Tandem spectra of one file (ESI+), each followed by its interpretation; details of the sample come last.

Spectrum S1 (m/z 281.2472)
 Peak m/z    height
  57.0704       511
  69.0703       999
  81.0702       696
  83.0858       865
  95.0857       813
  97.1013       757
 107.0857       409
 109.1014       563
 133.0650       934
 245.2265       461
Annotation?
Composition C18H33O2+; not identified further. Likely class: Fatty Acyls. (p = 1.00). RT 11.4 min.
Peaks: 57.0704 C4H9+ | 69.0703 C5H9+ | 81.0702 C6H9+ | 83.0858 C6H11+ | 95.0857 C7H11+ | 97.1013 C7H13+ | 107.0857 C8H11+ | 109.1014 C8H13+ | 245.2265 C18H29+

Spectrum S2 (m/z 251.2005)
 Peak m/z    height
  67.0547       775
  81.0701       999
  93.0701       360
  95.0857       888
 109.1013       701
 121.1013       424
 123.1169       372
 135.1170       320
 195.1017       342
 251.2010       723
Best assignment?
Composition C16H27O2+; not identified further. Likely class: Fatty Acyls. (p = 1.00). RT 11.3 min.
Peaks: 67.0547 C5H7+ | 81.0701 C6H9+ | 93.0701 C7H9+ | 95.0857 C7H11+ | 109.1013 C8H13+ | 121.1013 C9H13+ | 123.1169 C9H15+ | 135.1170 C10H15+ | 251.2010 C16H27O2+ (precursor)

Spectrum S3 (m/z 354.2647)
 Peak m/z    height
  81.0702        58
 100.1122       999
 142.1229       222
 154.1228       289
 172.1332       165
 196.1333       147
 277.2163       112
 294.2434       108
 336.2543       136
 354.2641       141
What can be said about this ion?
Composition C20H36NO4+; not identified further. (p = 0.98). RT 11.3 min.
Peaks: 81.0702 C6H9+ | 100.1122 C6H14N+ | 142.1229 C8H16NO+ | 154.1228 C9H16NO+ | 172.1332 C9H18NO2+ | 196.1333 C11H18NO2+ | 277.2163 C18H29O2+ | 294.2434 C18H32NO2+ | 336.2543 C20H34NO3+ | 354.2641 C20H36NO4+ (precursor)

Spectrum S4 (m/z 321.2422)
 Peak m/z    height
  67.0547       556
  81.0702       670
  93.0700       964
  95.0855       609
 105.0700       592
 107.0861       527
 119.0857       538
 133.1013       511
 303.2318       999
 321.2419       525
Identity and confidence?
Ion C20H33O3+, likely [M+H]+ of C20H32O3; structure open. (p = 0.81). RT 11.6 min.
Peaks: 67.0547 C5H7+ | 81.0702 C6H9+ | 93.0700 C7H9+ | 95.0855 C7H11+ | 105.0700 C8H9+ | 107.0861 C8H11+ | 119.0857 C9H11+ | 133.1013 C10H13+ | 303.2318 C20H31O2+ | 321.2419 C20H33O3+ (precursor)

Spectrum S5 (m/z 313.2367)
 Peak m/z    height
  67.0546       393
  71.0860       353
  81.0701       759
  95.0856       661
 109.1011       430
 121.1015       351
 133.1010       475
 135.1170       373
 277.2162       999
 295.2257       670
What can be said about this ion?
Composition C18H33O4+; not identified further. (p = 1.00). RT 11.5 min.
Peaks: 67.0546 C5H7+ | 71.0860 C5H11+ | 81.0701 C6H9+ | 95.0856 C7H11+ | 109.1011 C8H13+ | 121.1015 C9H13+ | 133.1010 C10H13+ | 135.1170 C10H15+ | 277.2162 C18H29O2+

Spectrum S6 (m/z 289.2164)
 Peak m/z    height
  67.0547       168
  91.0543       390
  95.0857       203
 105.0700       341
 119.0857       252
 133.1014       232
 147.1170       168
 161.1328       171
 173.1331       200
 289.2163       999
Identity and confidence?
Composition C19H29O2+; not identified further. (p = 1.00). RT 11.5 min.
Peaks: 67.0547 C5H7+ | 91.0543 C7H7+ | 95.0857 C7H11+ | 105.0700 C8H9+ | 119.0857 C9H11+ | 133.1014 C10H13+ | 147.1170 C11H15+ | 161.1328 C12H17+ | 173.1331 C13H17+ | 289.2163 C19H29O2+ (precursor)

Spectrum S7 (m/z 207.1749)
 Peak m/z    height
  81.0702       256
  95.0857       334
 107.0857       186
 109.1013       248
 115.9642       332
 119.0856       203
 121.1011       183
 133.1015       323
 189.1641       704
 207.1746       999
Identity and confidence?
Composition C14H23O+; not identified further. (p = 1.00). RT 11.6 min.
Peaks: 81.0702 C6H9+ | 95.0857 C7H11+ | 107.0857 C8H11+ | 109.1013 C8H13+ | 119.0856 C9H11+ | 121.1011 C9H13+ | 133.1015 C10H13+ | 189.1641 C14H21+ | 207.1746 C14H23O+ (precursor)

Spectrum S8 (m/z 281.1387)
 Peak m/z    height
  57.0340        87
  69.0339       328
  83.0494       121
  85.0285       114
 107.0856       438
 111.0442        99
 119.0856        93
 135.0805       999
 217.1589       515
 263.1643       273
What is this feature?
Composition C15H21O5+; not identified further. (p = 0.97). RT 11.3 min.
Peaks: 57.0340 C3H5O+ | 69.0339 C4H5O+ | 83.0494 C5H7O+ | 85.0285 C4H5O2+ | 107.0856 C8H11+ | 111.0442 C6H7O2+ | 119.0856 C9H11+ | 135.0805 C9H11O+

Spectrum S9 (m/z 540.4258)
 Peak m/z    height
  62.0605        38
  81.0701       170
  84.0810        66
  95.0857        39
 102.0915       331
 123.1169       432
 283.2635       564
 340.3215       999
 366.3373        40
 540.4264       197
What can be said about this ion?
Composition C31H58NO6+; not identified further. Likely class: Fatty Acyls. (p = 0.99). RT 11.3 min.
Peaks: 81.0701 C6H9+ | 84.0810 C5H10N+ | 102.0915 C5H12NO+ | 123.1169 C9H15+ | 283.2635 C18H35O2+ | 340.3215 C21H42NO2+ | 540.4264 C31H58NO6+ (precursor)

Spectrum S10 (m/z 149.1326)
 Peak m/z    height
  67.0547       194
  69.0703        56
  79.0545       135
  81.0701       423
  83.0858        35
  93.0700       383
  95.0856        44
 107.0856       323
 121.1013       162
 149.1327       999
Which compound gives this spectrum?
Composition C11H17+; not identified further. (p = 1.00). RT 11.4 min.
Peaks: 67.0547 C5H7+ | 69.0703 C5H9+ | 79.0545 C6H7+ | 81.0701 C6H9+ | 83.0858 C6H11+ | 93.0700 C7H9+ | 95.0856 C7H11+ | 107.0856 C8H11+ | 121.1013 C9H13+ | 149.1327 C11H17+ (precursor)

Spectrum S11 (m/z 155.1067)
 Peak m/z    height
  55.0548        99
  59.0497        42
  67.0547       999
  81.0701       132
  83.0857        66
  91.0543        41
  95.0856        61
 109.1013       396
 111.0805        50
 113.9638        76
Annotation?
Composition C9H15O2+; not identified further. (p = 1.00). RT 11.4 min.
Peaks: 55.0548 C4H7+ | 59.0497 C3H7O+ | 67.0547 C5H7+ | 81.0701 C6H9+ | 83.0857 C6H11+ | 91.0543 C7H7+ | 95.0856 C7H11+ | 109.1013 C8H13+ | 111.0805 C7H11O+

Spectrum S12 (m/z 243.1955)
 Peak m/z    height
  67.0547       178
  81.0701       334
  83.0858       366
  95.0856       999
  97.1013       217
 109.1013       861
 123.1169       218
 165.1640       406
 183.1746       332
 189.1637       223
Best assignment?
Composition C14H27O3+; not identified further. (p = 1.00). RT 11.5 min.
Structure candidates for C14H26O3 [M+H]+, most likely first: [(Z)-12-hydroxydodec-9-enyl] acetate, CC(=O)OCCCCCCCCC=CCCO (15%) | none of these (85%)
Peaks: 67.0547 C5H7+ | 81.0701 C6H9+ | 83.0858 C6H11+ | 95.0856 C7H11+ | 97.1013 C7H13+ | 109.1013 C8H13+ | 123.1169 C9H15+ | 165.1640 C12H21+ | 183.1746 C12H23O+ | 189.1637 C14H21+

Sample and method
Organism or sample type: Bacteroides thetaiotaomicron
Instrument: Q Exactive
This injection: time: 72 h; method: C18 reverse phase, positive mode, Q Exactive; extract: C18 SPE, methanol-water (1:1); medium: PSB; strain: VPI-5482; treatment: Beef extract
Dataset: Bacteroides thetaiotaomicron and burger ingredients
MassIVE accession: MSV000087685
